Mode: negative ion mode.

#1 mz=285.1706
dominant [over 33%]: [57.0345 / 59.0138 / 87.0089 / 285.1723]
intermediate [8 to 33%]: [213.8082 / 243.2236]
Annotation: The ion is C15H25O5-. It comes off at 8.3 min. Energy setting: 30.
Peak assignments: 285.1723 = C15H25O5- precursor; 87.0089 = C3H3O3-; 59.0138 = C2H3O2-; 57.0345 = C3H5O-

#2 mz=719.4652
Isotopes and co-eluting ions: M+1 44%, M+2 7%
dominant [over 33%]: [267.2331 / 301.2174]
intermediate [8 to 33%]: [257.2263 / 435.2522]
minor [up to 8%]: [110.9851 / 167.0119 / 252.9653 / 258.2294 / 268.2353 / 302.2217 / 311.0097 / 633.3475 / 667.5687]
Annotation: Likely formula C41H69O8P ([M-H]-, ion C41H68O8P-). Class: Glycerophospholipids. It comes off at 7.9 min. Energy setting: 30.
Structure candidates for C41H69O8P [M-H]-, most likely first: CCC=CCC=CCC=CCC=CCC=CCCCC(=O)OC(COC(=O)CCCCCCCC=CCCCCCCC)COP(=O)(O)OC: 49%; CCC=CCC=CCC=CCC=CCCCCC(=O)OC(COC(=O)CCCCCCCC=CCC=CCCCCCC)COP(=O)(O)OC: 3%; CCC=CCC=CCC=CCC=CCC=CCCCC(=O)OCC(COP(=O)(O)OC)OC(=O)CCCCCCCC=CCCCCCCC (in silico): 3%; something else: 45%
Peak assignments: 435.2522 = C21H40O7P-; 301.2174 = C20H29O2-; 267.2331 = C17H31O2-; 167.0119 = C4H8O5P-; 110.9851 = CH4O4P-

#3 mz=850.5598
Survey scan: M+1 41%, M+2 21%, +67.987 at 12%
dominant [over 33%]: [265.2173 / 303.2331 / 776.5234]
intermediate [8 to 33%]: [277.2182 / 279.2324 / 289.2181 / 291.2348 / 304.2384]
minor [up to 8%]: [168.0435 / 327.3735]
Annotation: Level 3: PC 17:2_20:4 | C45H78NO8P | [M+CH3COO]-. It comes off at 7.9 min. Energy setting: 30.
Peak assignments: 776.5234 = C44H75NO8P-; 303.2331 = C20H31O2-; 289.2181 = C19H29O2-; 279.2324 = C18H31O2-; 277.2182 = C18H29O2-; 265.2173 = C17H29O2-; 168.0435 = C4H11NO4P-

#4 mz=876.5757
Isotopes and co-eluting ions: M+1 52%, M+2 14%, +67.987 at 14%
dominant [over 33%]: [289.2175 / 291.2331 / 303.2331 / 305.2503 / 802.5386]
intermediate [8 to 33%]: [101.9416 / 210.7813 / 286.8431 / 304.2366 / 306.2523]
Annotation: PC 39:7, C47H80NO8P, [M+CH3COO]-; phosphatidylcholine by its class-specific fragments. Only the total of carbons and double bonds is known. It comes off at 8.4 min. Energy setting: 30.
Peak assignments: 802.5386 = C46H77NO8P-; 303.2331 = C20H31O2-; 291.2331 = C19H31O2-; 289.2175 = C19H29O2-

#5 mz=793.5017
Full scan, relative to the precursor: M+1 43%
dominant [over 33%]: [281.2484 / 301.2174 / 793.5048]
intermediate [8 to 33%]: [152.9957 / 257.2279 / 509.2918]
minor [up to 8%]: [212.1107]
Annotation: PG 18:1_20:5, C44H75O10P, [M-H]-; phosphatidylglycerol (or its isomer BMP) by its class-specific fragments. Double-bond positions are not determined. It comes off at 7.9 min. Energy setting: 30.
Peak assignments: 793.5048 = C44H74O10P- precursor; 301.2174 = C20H29O2-; 281.2484 = C18H33O2-; 257.2279 = C19H29-; 152.9957 = C3H6O5P-

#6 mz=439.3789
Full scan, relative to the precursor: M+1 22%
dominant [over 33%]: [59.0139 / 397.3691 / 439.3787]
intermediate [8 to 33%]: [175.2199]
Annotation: Likely formula C27H52O4 ([M-H]-, ion C27H51O4-). Class: Fatty Acyls. It comes off at 8.1 min. Energy setting: 30.
Structure candidates for C27H52O4 [M-H]-, most likely first: 9-acetyloxypentacosanoic acid, CCCCCCCCCCCCCCCCC(CCCCCCCC(=O)O)OC(C)=O: 7%; 2-acetyloxypentacosanoic acid, CCCCCCCCCCCCCCCCCCCCCCCC(OC(C)=O)C(=O)O: 7%; something else: 86%
Peak assignments: 439.3787 = C27H51O4- precursor; 397.3691 = C25H49O3-; 59.0139 = C2H3O2-

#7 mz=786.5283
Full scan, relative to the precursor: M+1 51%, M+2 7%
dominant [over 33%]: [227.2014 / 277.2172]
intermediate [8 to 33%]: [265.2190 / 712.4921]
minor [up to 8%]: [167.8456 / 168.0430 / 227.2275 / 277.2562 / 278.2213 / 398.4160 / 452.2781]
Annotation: phosphatidylcholine; PC 14:0_18:3; C40H74NO8P; [M+CH3COO]-. Chain lengths come from the fragments; sn-positions and double-bond positions are open. It comes off at 7.9 min. Energy setting: 30.
Peak assignments: 712.4921 = C39H71NO8P-; 452.2781 = C21H43NO7P-; 277.2172 = C18H29O2-; 227.2014 = C14H27O2-; 168.0430 = C4H11NO4P-

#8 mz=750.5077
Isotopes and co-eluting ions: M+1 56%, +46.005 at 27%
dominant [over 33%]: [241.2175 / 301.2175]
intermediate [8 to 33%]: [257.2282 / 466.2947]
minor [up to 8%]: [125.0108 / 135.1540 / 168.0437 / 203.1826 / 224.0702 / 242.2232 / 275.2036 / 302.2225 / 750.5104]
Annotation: Likely formula C42H74NO8P ([M-H]-, ion C42H73NO8P-). Class: Glycerophospholipids. It comes off at 8.4 min. Energy setting: 30.
Structure candidates for C42H74NO8P [M-H]-, most likely first: PE-NMe2(15:0/20:5(5Z,8Z,11Z,14Z,17Z)), CCC=CCC=CCC=CCC=CCC=CCCCC(=O)OC(COC(=O)CCCCCCCCCCCCCC)COP(=O)(O)OCCN(C)C: 24%; PE-NMe2(20:5(5Z,8Z,11Z,14Z,17Z)/15:0), CCC=CCC=CCC=CCC=CCC=CCCCC(=O)OCC(COP(=O)(O)OCCN(C)C)OC(=O)CCCCCCCCCCCCCC: 23%; something else: 53%
Peak assignments: 750.5104 = C42H73NO8P- precursor; 466.2947 = C22H45NO7P-; 301.2175 = C20H29O2-; 257.2282 = C19H29-; 241.2175 = C15H29O2-; 224.0702 = C7H15NO5P-; 168.0437 = C4H11NO4P-

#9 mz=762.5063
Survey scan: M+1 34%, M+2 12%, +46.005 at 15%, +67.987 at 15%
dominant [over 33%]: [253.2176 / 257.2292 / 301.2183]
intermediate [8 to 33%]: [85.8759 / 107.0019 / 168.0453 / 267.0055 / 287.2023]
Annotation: Likely formula C43H74NO8P ([M-H]-, ion C43H73NO8P-). Class: Glycerophospholipids. It comes off at 8.0 min. Energy setting: 30.
Structure candidates for C43H74NO8P [M-H]-, most likely first: CCC=CCC=CCC=CCC=CCC=CCCCC(=O)OC(COC(=O)CCCCCCCC=CCCCCCC)COP(=O)(O)OCCN(C)C: 30%; CCC=CCC=CCC=CCC=CCC=CCCCC(=O)OCC(COP(=O)(O)OCCN(C)C)OC(=O)CCCCCCCC=CCCCCCC: 18%; something else: 52%
Peak assignments: 287.2023 = C19H27O2-; 267.0055 = C11H8O6P-; 253.2176 = C16H29O2-; 168.0453 = C11H6NO-

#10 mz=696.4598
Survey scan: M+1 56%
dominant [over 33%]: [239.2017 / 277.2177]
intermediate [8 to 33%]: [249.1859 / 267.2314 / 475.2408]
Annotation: Ion formula probably C38H67NO8P-. It comes off at 8.1 min. Energy setting: 30.
Peak assignments: 277.2177 = C18H29O2-; 249.1859 = C16H25O2-; 239.2017 = C15H27O2-

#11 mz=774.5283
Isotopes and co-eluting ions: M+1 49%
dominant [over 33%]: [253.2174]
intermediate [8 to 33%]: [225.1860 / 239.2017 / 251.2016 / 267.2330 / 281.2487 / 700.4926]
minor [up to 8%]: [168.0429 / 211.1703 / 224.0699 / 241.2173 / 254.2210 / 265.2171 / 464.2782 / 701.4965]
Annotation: Lipid: PC 31:2 (C39H74NO8P, [M+CH3COO]-). Only the total of carbons and double bonds is known. It comes off at 8.1 min. Energy setting: 30.
Peak assignments: 700.4926 = C38H71NO8P-; 464.2782 = C22H43NO7P-; 281.2487 = C18H33O2-; 267.2330 = C17H31O2-; 265.2171 = C17H29O2-; 253.2174 = C16H29O2-; 251.2016 = C16H27O2-; 241.2173 = C15H29O2-; 239.2017 = C15H27O2-; 225.1860 = C14H25O2-; 211.1703 = C13H23O2-; 168.0429 = C4H11NO4P-

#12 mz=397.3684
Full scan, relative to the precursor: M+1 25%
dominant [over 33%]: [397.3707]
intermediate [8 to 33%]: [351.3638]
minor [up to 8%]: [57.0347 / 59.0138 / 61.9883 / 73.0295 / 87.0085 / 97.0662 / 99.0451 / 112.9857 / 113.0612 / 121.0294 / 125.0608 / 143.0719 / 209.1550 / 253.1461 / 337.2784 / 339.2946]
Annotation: The ion is C25H49O3-. Class: Fatty Acyls. It comes off at 8.2 min. Energy setting: 30.
Peak assignments: 397.3707 = C25H49O3- precursor; 351.3638 = C24H47O-; 209.1550 = C13H21O2-; 143.0719 = C7H11O3-; 125.0608 = C7H9O2-; 113.0612 = C6H9O2-; 99.0451 = C5H7O2-; 97.0662 = C6H9O-; 87.0085 = C3H3O3-; 73.0295 = C3H5O2-; 59.0138 = C2H3O2-; 57.0347 = C3H5O-

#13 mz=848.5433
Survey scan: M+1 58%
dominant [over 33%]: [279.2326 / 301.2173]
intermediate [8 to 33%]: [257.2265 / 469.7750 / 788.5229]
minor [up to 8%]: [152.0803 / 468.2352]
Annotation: Level 3: PC 18:2_20:5 | C46H78NO8P | [M+HCOO]-. Chain lengths come from the fragments; sn-positions and double-bond positions are open. It comes off at 8.0 min. Energy setting: 30.
Peak assignments: 788.5229 = C45H75NO8P-; 301.2173 = C20H29O2-; 279.2326 = C18H31O2-; 257.2265 = C19H29-

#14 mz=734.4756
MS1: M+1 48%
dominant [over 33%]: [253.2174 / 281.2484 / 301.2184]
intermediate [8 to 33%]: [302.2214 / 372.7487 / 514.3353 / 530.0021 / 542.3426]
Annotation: Likely formula C41H70NO8P ([M-H]-, ion C41H69NO8P-). Class: Glycerophospholipids. It comes off at 8.2 min. Energy setting: 30.
Peak assignments: 281.2484 = C18H33O2-; 253.2174 = C16H29O2-

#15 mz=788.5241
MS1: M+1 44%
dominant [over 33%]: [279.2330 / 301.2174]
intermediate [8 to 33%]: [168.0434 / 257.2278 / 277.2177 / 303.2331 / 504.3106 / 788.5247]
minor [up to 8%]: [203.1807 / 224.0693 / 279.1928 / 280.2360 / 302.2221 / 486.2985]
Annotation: Likely formula C45H76NO8P ([M-H]-, ion C45H75NO8P-). Class: Glycerophospholipids. It comes off at 8.1 min. Energy setting: 30.
Structure candidates for C45H76NO8P [M-H]-, most likely first: CCC=CCC=CCC=CCC=CCC=CCCCC(=O)OC(COC(=O)CCCCCCCC=CCC=CCCCCC)COP(=O)(O)OCCN(C)C: 43%; CCC=CCC=CCC=CCC=CCC=CCCCC(=O)OCC(COP(=O)(O)OCCN(C)C)OC(=O)CCCCCCCC=CCC=CCCCCC: 27%; something else: 30%
Peak assignments: 788.5247 = C45H75NO8P- precursor; 504.3106 = C25H47NO7P-; 303.2331 = C20H31O2-; 301.2174 = C20H29O2-; 279.2330 = C18H31O2-; 277.2177 = C18H29O2-; 257.2278 = C19H29-; 224.0693 = C7H15NO5P-; 168.0434 = C4H11NO4P-

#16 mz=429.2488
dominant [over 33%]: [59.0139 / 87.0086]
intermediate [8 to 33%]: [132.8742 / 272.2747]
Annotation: The ion is C22H37O8-. It comes off at 8.1 min. Energy setting: 30.
Peak assignments: 87.0086 = C3H3O3-; 59.0139 = C2H3O2-

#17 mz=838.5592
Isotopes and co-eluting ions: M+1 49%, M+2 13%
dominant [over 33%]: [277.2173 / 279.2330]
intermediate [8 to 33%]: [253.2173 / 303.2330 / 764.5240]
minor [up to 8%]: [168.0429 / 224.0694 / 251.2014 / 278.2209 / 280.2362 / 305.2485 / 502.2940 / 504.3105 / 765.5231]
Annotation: Lipid: PC 18:2_18:3 (C44H78NO8P, [M+CH3COO]-). It comes off at 8.3 min. Energy setting: 30.
Peak assignments: 764.5240 = C43H75NO8P-; 504.3105 = C25H47NO7P-; 305.2485 = C20H33O2-; 303.2330 = C20H31O2-; 279.2330 = C18H31O2-; 277.2173 = C18H29O2-; 253.2173 = C16H29O2-; 168.0429 = C4H11NO4P-

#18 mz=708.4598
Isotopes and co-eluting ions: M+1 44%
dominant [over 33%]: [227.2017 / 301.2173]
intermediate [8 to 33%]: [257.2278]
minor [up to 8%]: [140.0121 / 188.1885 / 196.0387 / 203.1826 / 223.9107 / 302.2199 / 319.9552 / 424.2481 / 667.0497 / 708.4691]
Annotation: [M-H]- of PE 14:0_20:5, C39H68NO8P (rule-based lipid annotation). Double-bond positions are not determined. It comes off at 7.9 min. Energy setting: 30.
Peak assignments: 708.4691 = C39H67NO8P- precursor; 424.2481 = C19H39NO7P-; 301.2173 = C20H29O2-; 257.2278 = C19H29-; 227.2017 = C14H27O2-; 196.0387 = C5H11NO5P-; 140.0121 = C2H7NO4P-

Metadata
Acquired on: Thermo Orbitrap ID-X Tribrid
Run type: pooled QC
Method: negative mode lipidomics, C18
Sample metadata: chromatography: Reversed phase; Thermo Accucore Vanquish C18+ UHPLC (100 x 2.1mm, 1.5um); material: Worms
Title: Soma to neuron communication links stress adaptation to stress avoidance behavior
